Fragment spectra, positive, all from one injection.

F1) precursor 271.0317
strong (>30%): 156.011 [C6H6NO2S+ (piece *S(=O)(=O)c1ccc(N)cc1)] 271.032 [C9H11N4O2S2+ precursor]
medium (5-30%): 92.049 [C6H6N+ (piece *c1ccc(N)cc1)] 108.044 [C6H6NO+ loss of C3H5N3OS2] 157.014
weak (<5%): 116.028 [C3H6N3S+ loss of C6H5NO2S] 158.007
Best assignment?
Neutral formula C9H10N4O2S2 ([M+H]+); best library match sulfamethizole, SMILES Cc1nnc(NS(=O)(=O)c2ccc(N)cc2)s1. Compound class: Benzenoids > Benzene and substituted derivatives. Retention time: 132 s.

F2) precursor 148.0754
strong (>30%): 105.033 [C7H5O+ loss of C2H5N] 148.076 [C9H10NO+ precursor]
medium (5-30%): 130.067 133.053
weak (<5%): 87.009 112.075 139.039
What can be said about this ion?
C9H10NO+; most likely C9H9NO as [M+H]+. No structure assigned. (p = 0.91). Retention time: 172 s.
Ranked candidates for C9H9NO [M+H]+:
2-methyl-1H-indol-3-ol, Cc1[nH]c2ccccc2c1O: 0.14
3-methyl-1H-indol-2-ol, Cc1c(O)[nH]c2ccccc12: 0.07
7-methyl-1H-indol-2-ol, Cc1cccc2cc(O)[nH]c12: 0.06
3-methyl-2-oxindole, CC1C(O)=Nc2ccccc21: 0.06
none of these: 0.67

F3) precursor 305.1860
strong (>30%): 180.102 [C10H14NO2+ loss of C7H11NO] 305.184 [C17H25N2O3+ precursor]
medium (5-30%): 95.084 [C7H11+] 124.076 [C7H10NO+ loss of C10H15NO2] 138.090 [C8H12NO+ loss of C9H13NO2] 166.086 [C9H12NO2+ loss of C8H13NO] 167.092 168.102 [C9H14NO2+ loss of C8H11NO] 181.105 245.165 [C15H21N2O+ loss of C2H4O2]
weak (<5%): 86.096 108.082 120.081 232.139 245.123 246.169
What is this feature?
Ion formula C17H25N2O3+; adduct and structure open. (p = 0.98). Retention time: 184 s.

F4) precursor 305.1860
strong (>30%): 180.102 [C10H14NO2+ loss of C7H11NO] 305.186 [C17H25N2O3+ precursor]
medium (5-30%): 95.087 [C7H11+] 120.081 [C8H10N+ loss of C9H15NO3] 124.076 [C7H10NO+ loss of C10H15NO2] 138.092 [C8H12NO+ loss of C9H13NO2] 166.086 [C9H12NO2+ loss of C8H13NO] 168.102 [C9H14NO2+ loss of C8H11NO] 181.106 245.165 [C15H21N2O+ loss of C2H4O2]
weak (<5%): 108.080 [C7H10N+ loss of C10H15NO3] 162.091 167.094 231.123 246.167
Annotation?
Ion formula C17H25N2O3+; adduct and structure open. (p = 0.98). Retention time: 185 s.

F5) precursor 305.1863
strong (>30%): 166.087 [C9H12NO2+ loss of C8H13NO] 180.102 [C10H14NO2+ loss of C7H11NO] 305.186 [C17H25N2O3+ precursor]
medium (5-30%): 108.081 [C7H10N+ loss of C10H15NO3] 121.087 [C5H13O3+ loss of C12H12N2] 124.074 138.091 [C8H12NO+ loss of C9H13NO2] 167.090 168.100 181.105 245.165 [C15H21N2O+ loss of C2H4O2]
weak (<5%): 95.086 [C7H11+] 120.081 162.091 246.166
Identity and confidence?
Ion formula C17H25N2O3+; adduct and structure open. (p = 0.98). Retention time: 186 s.

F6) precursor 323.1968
strong (>30%): 168.102 [C9H14NO2+ loss of C8H13NO2] 180.101 [C10H14NO2+ loss of C7H13NO2] 305.188 [C17H25N2O3+ loss of H2O]
medium (5-30%): 108.081 [C7H10N+] 124.076 [C7H10NO+ loss of C10H17NO3] 138.094 156.102 [C8H14NO2+ loss of C9H13NO2] 166.085 [C9H12NO2+ loss of C8H15NO2] 167.092 169.107 245.166 [C15H21N2O+ loss of C2H6O3] 305.152 306.188
weak (<5%): 83.089 109.083 120.078 121.088 150.091 162.091 [C10H12NO+ loss of C7H15NO3] 163.070 181.104 321.237
Best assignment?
Tentative composition C17H27N2O4+. (p = 0.64). Retention time: 186 s.

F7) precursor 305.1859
strong (>30%): 166.086 [C9H12NO2+ loss of C8H13NO] 180.102 [C10H14NO2+ loss of C7H11NO] 305.185 [C17H25N2O3+ precursor]
medium (5-30%): 120.081 [C8H10N+ loss of C9H15NO3] 124.076 [C7H10NO+ loss of C10H15NO2] 138.091 [C8H12NO+ loss of C9H13NO2] 167.093 168.100 181.105 245.165 [C15H21N2O+ loss of C2H4O2]
weak (<5%): 95.086 108.079 121.087 162.091 [C10H12NO+ loss of C7H13NO2] 169.107 172.112 217.168 246.168
Best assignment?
Ion formula C17H25N2O3+; adduct and structure open. (p = 0.98). Retention time: 187 s.

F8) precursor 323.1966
strong (>30%): 108.081 [C7H10N+] 168.102 [C9H14NO2+ loss of C8H13NO2] 180.101 [C10H14NO2+ loss of C7H13NO2] 305.185 [C17H25N2O3+ loss of H2O]
medium (5-30%): 124.076 [C7H10NO+ loss of C10H17NO3] 138.092 [C8H12NO+ loss of C9H15NO3] 150.093 [C9H12NO+ loss of C8H15NO3] 156.103 166.087 [C9H12NO2+ loss of C8H15NO2] 169.106 181.105 245.165 [C15H21N2O+ loss of C2H6O3] 246.173 306.187
weak (<5%): 95.086 119.083 120.080 [C8H10N+] 122.096 167.096 198.108 217.172 287.175
Best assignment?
Tentative composition C17H27N2O4+. (p = 0.64). Retention time: 187 s.

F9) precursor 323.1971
strong (>30%): 168.102 [C9H14NO2+ loss of C8H13NO2] 180.102 [C10H14NO2+ loss of C7H13NO2] 305.186 [C17H25N2O3+ loss of H2O]
medium (5-30%): 108.080 [C7H10N+] 138.091 [C8H12NO+ loss of C9H15NO3] 156.100 166.087 [C9H12NO2+ loss of C8H15NO2] 169.107 245.167 [C15H21N2O+ loss of C2H6O3] 306.189
weak (<5%): 124.077 150.093 170.115 181.108 198.109 323.198 [C17H27N2O4+ precursor]
Annotation?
Tentative composition C17H27N2O4+. (p = 0.64). Retention time: 187 s.

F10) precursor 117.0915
strong (>30%): 76.931 81.070 [C6H9+ loss of 2 H2O] 89.059 [C4H9O2+ loss of C2H4] 117.090 [C6H13O2+ precursor]
medium (5-30%): 99.043 99.080 [C6H11O+ loss of H2O] 101.060 [C5H9O2+ loss of CH4]
Identity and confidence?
C6H13O2+; most likely C6H12O2 as [M+H]+. No structure assigned. (p = 0.97). Retention time: 195 s.
Ranked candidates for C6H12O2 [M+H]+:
Butyl acetate, CCCCOC(C)=O: 0.44
5-methyldioxepane, CC1CCOOCC1: 0.09
4-methyldioxepane, CC1CCCOOC1: 0.09
none of these: 0.38

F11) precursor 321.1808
strong (>30%): 136.075 [C8H10NO+ loss of C9H15NO3] 150.091 [C9H12NO+ loss of C8H13NO3] 168.102 [C9H14NO2+ loss of C8H11NO2] 178.086 [C10H12NO2+ loss of C7H13NO2] 196.097 [C10H14NO3+ loss of C7H11NO] 293.186 [C16H25N2O3+ loss of CO] 303.169 [C17H23N2O3+ loss of H2O] 321.181 [C17H25N2O4+ precursor]
medium (5-30%): 83.086 [C6H11+] 108.080 [C7H10N+] 126.090 [C7H12NO+ loss of C10H13NO3] 151.095 169.103 179.089 197.104 233.164 [C14H21N2O+ loss of C3H4O3] 261.160 [C15H21N2O2+ loss of C2H4O2] 275.175 [C16H23N2O2+ loss of CH2O2] 304.172
weak (<5%): 294.191 319.227 319.668
Which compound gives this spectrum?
C17H25N2O4+; most likely C17H24N2O4 as [M+H]+. No structure assigned. (p = 0.90). Retention time: 200 s.

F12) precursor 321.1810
strong (>30%): 150.091 [C9H12NO+ loss of C8H13NO3] 168.101 [C9H14NO2+ loss of C8H11NO2] 178.086 [C10H12NO2+ loss of C7H13NO2] 196.096 [C10H14NO3+ loss of C7H11NO] 293.187 [C16H25N2O3+ loss of CO] 303.169 [C17H23N2O3+ loss of H2O] 321.182 [C17H25N2O4+ precursor]
medium (5-30%): 83.083 108.079 126.090 136.076 [C8H10NO+ loss of C9H15NO3] 180.099 197.102 261.160 [C15H21N2O2+ loss of C2H4O2] 275.173 294.189 304.176 319.169
weak (<5%): 122.100 138.089 151.098 198.113 [C10H16NO3+ loss of C7H9NO]
Annotation?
C17H25N2O4+; most likely C17H24N2O4 as [M+H]+. No structure assigned. (p = 0.89). Retention time: 201 s.

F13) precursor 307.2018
strong (>30%): 122.097 [C8H12N+ loss of C9H15NO3] 182.118 [C10H16NO2+ loss of C7H11NO] 307.202 [C17H27N2O3+ precursor]
medium (5-30%): 126.091 [C7H12NO+ loss of C10H15NO2] 164.107 [C10H14NO+ loss of C7H13NO2] 183.121 247.181 [C15H23N2O+ loss of C2H4O2] 289.191 [C17H25N2O2+ loss of H2O]
weak (<5%): 83.085 123.100 180.102 248.185
Best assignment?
Tentative composition C17H27N2O3+. (p = 0.51). Retention time: 223 s.

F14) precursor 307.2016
strong (>30%): 182.118 [C10H16NO2+ loss of C7H11NO] 307.202 [C17H27N2O3+ precursor]
medium (5-30%): 122.096 [C8H12N+ loss of C9H15NO3] 126.091 [C7H12NO+ loss of C10H15NO2] 164.107 [C10H14NO+ loss of C7H13NO2] 183.121 247.180 [C15H23N2O+ loss of C2H4O2]
weak (<5%): 83.086 123.100 180.102 248.184 289.191 [C17H25N2O2+ loss of H2O]
What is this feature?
Tentative composition C17H27N2O3+. (p = 0.51). Retention time: 224 s.

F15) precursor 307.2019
strong (>30%): 182.118 [C10H16NO2+ loss of C7H11NO] 307.202 [C17H27N2O3+ precursor]
medium (5-30%): 122.096 [C8H12N+ loss of C9H15NO3] 126.091 [C7H12NO+ loss of C10H15NO2] 164.107 [C10H14NO+ loss of C7H13NO2] 183.122 247.180 [C15H23N2O+ loss of C2H4O2]
weak (<5%): 83.085 180.102 [C10H14NO2+ loss of C7H13NO] 248.183 289.193 [C17H25N2O2+ loss of H2O]
What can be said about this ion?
Tentative composition C17H27N2O3+. (p = 0.51). Retention time: 225 s.

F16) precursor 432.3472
strong (>30%): 414.336 [C27H44NO2+ loss of H2O] 415.337
medium (5-30%): 112.077 124.113 [C8H14N+] 136.969 161.115 161.131 173.129 273.221 [C19H29O+ loss of C8H17NO2] 277.220 295.100 414.266 416.355 430.299 430.346 432.350 [C27H46NO3+ precursor]
weak (<5%): 173.084 260.089 354.250 383.225 414.215 415.231
Identity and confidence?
Ion formula C27H46NO3+; adduct and structure open. (p = 0.97). Retention time: 236 s.

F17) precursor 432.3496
strong (>30%): 414.336 [C27H44NO2+ loss of H2O]
medium (5-30%): 133.103 161.131 163.077 168.100 414.225 415.345
weak (<5%): 135.114 147.119 162.124 175.043 203.146 229.046 241.023 255.210 [C19H27+ loss of C8H19NO3] 283.106 283.235 323.138 329.194 404.972 407.170 430.219
Best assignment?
Ion formula C27H46NO3+; adduct and structure open. (p = 0.90). Retention time: 237 s.

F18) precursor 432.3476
strong (>30%): 414.336 [C27H44NO2+ loss of H2O]
medium (5-30%): 95.058 180.105 414.291 415.341
weak (<5%): 84.001 84.081 114.071 119.086 [C9H11+] 144.047 150.098 161.143 181.106 220.834 238.058 247.089 343.177 381.236 409.185 414.231 414.394 430.325
What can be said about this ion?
Ion formula C27H46NO3+; adduct and structure open. (p = 1.00). Retention time: 238 s.

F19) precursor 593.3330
strong (>30%): 345.180 [C19H25N2O4+] 470.265 [C26H36N3O5+ loss of C7H9NO]
medium (5-30%): 126.090 166.088 178.087 [C10H12NO2+] 180.102 [C10H14NO2+] 181.103 285.160 [C17H21N2O2+] 299.144 [C22H19O+] 301.156 [C17H21N2O3+] 305.182 [C12H25N4O5+] 343.163 344.171 346.185 466.233 [C26H32N3O5+ loss of C7H13NO] 471.270 591.313 593.334 [C33H45N4O6+ precursor]
weak (<5%): 168.102 [C9H14NO2+] 271.142 272.151 467.237
Best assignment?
C33H45N4O6+; most likely C33H44N4O6 as [M+H]+. No structure assigned. Class: Tetrapyrroles and derivatives. (p = 0.94). Retention time: 249 s.
Ranked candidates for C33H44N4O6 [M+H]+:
Urobilinogen, CCC1=C(C)C(Cc2[nH]c(Cc3[nH]c(CC4NC(=O)C(C)=C4CC)c(C)c3CCC(=O)O)c(CCC(=O)O)c2C)NC1=O: 0.49
CCC1=C(C)C(Cc2[nH]c(Cc3[nH]c(CC4NC(=O)C(CC)=C4C)c(C)c3CCC(=O)O)c(CCC(=O)O)c2C)NC1=O: 0.03
CCC=C(C)C(Cc1[nH]c(C=C2N=C(CC3NC(=O)C(C)=C3CC)C(C)=C2CCC(=O)O)c(CCC(=O)O)c1C)NC=O: 0.03
none of these: 0.45

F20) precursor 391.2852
strong (>30%): 309.259 [C23H33+ loss of CH6O4] 355.263 [C24H35O2+ loss of 2 H2O] 373.274 [C24H37O3+ loss of H2O]
medium (5-30%): 133.099 143.087 145.101 [C11H13+] 147.116 149.135 157.105 171.113 199.150 201.166 215.179 [C16H23+ loss of C8H16O4] 227.177 241.204 310.260 327.267 [C23H35O+ loss of CH2O2 + H2O] 337.252 [C24H33O+ loss of 3 H2O] 356.269 374.278 375.282 391.284 [C24H39O4+ precursor]
Identity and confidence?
C24H38O4, [M+H]+: 12-Ketolithocholic acid or an isomer (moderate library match). CC(CCC(=O)O)C1CCC2C3CCC4CC(O)CCC4(C)C3CC(=O)C12C. Class: Lipids and lipid-like molecules > Steroids and steroid derivatives. Retention time: 295 s.

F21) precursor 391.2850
strong (>30%): 309.258 [C23H33+ loss of CH6O4] 355.264 [C24H35O2+ loss of 2 H2O] 373.274 [C24H37O3+ loss of H2O]
medium (5-30%): 133.102 145.101 [C11H13+] 147.117 149.134 [C11H17+] 159.117 185.133 199.148 [C15H19+ loss of C9H20O4] 201.166 213.164 [C16H21+ loss of C8H18O4] 215.179 [C16H23+ loss of C8H16O4] 227.180 [C17H23+ loss of C7H16O4] 310.261 337.253 [C24H33O+ loss of 3 H2O] 356.265 374.279 391.286 [C24H39O4+ precursor]
weak (<5%): 161.134 [C12H17+] 319.246 338.259
Best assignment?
C24H38O4, [M+H]+: 12-Ketolithocholic acid or an isomer (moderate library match). CC(CCC(=O)O)C1CCC2C3CCC4CC(O)CCC4(C)C3CC(=O)C12C. Compound class: Lipids and lipid-like molecules / Steroids and steroid derivatives. Retention time: 296 s.

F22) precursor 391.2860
strong (>30%): 309.256 [C23H33+ loss of CH6O4] 355.264 [C24H35O2+ loss of 2 H2O] 373.275 [C24H37O3+ loss of H2O]
medium (5-30%): 133.104 145.101 [C11H13+] 147.118 149.133 [C11H17+] 157.099 168.102 173.132 199.147 [C15H19+ loss of C9H20O4] 209.135 213.163 [C16H21+ loss of C8H18O4] 215.179 [C16H23+ loss of C8H16O4] 227.182 229.162 310.263 327.277 337.253 [C24H33O+ loss of 3 H2O] 356.264 374.277 391.283 [C24H39O4+ precursor]
Which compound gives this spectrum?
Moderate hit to 12-Ketolithocholic acid, C1C(=O)C2(C)C(C(C)CCC(=O)O)CCC2C2CCC3CC(O)CCC3(C)C12; C24H38O4 as [M+H]+. The formula is firmer than the structure. Class: Lipids and lipid-like molecules / Steroids and steroid derivatives. Retention time: 298 s.

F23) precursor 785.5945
strong (>30%): 357.279 [C24H37O2+]
medium (5-30%): 339.271 [C24H35O+] 358.285 375.290 [C24H39O3+] 785.597 [C48H81O8+ precursor]
weak (<5%): 147.117 149.131 175.148 215.180 [C16H23+] 221.155 229.194 243.210 247.169 261.185 275.202 340.267 376.292 767.575
What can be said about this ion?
Ion formula C48H81O8+; adduct and structure open. Class: Steroids and steroid derivatives. (p = 1.00). Retention time: 315 s.
Ranked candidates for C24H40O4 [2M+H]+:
ChenoDeoxyCholic acid, CC(CCC(=O)O)C1CCC2C3C(O)CC4CC(O)CCC4(C)C3CCC12C: 0.30
Hyodeoxycholic acid, CC(CCC(=O)O)C1CCC2C3CC(O)C4CC(O)CCC4(C)C3CCC12C: 0.06
none of these: 0.64

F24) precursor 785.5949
strong (>30%): 357.279 [C24H37O2+]
medium (5-30%): 215.181 339.258 355.262 [C24H35O2+] 357.240 [C23H33O3+] 358.284 359.289 373.275 [C24H37O3+] 375.287 [C24H39O3+] 785.588 [C48H81O8+ precursor]
weak (<5%): 155.109 189.162 195.136 221.160 222.154 225.170 261.185 340.275 368.169 374.287 767.582 768.551
Annotation?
Ion formula C48H81O8+; adduct and structure open. Class: Steroids and steroid derivatives. (p = 1.00). Retention time: 316 s.
Ranked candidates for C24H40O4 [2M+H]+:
Isodeoxycholic acid, CC(CCC(=O)O)C1CCC2C3C(O)CC4CCCCC4(C)C3CC(O)C12C: 0.16
Deoxycholic acid, CC(CCC(=O)O)C1CCC2C3CCC4CC(O)CCC4(C)C3CC(O)C12C: 0.10
ChenoDeoxyCholic acid, CC(CCC(=O)O)C1CCC2C3C(O)CC4CC(O)CCC4(C)C3CCC12C: 0.09
1beta,3alpha-Dihydroxy-5beta-cholan-24-oic Acid, CC(CCC(=O)O)C1CCC2C3CCC4CC(O)CC(O)C4(C)C3CCC12C: 0.09
CC(CCC(=O)O)C1CCC2C3CCC4CC(O)CCC4(C)C3C(O)CC12C: 0.08
none of these: 0.48

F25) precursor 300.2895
strong (>30%): 282.280 [C18H36NO+ loss of H2O]
medium (5-30%): 81.072 83.088 85.102 [C6H13+] 107.083 127.075 [C7H11O2+ loss of C11H27N] 128.071 133.103 155.079 176.059 177.164 207.016 213.137 224.130 228.066 234.999 252.266 253.074 264.263 270.179 283.278 284.697
Identity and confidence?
Ion formula C18H38NO2+; adduct and structure open. (p = 1.00). Retention time: 325 s.

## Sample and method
Source: Homo sapiens
Instrument: impact
Sample: material: feces; clinical group: healthy; time: day 18; extract: ethanol-water (9:1); method: C18 reverse phase, ESI positive, Maxis Impact HD
Data set: Malawi Legume Study
MassIVE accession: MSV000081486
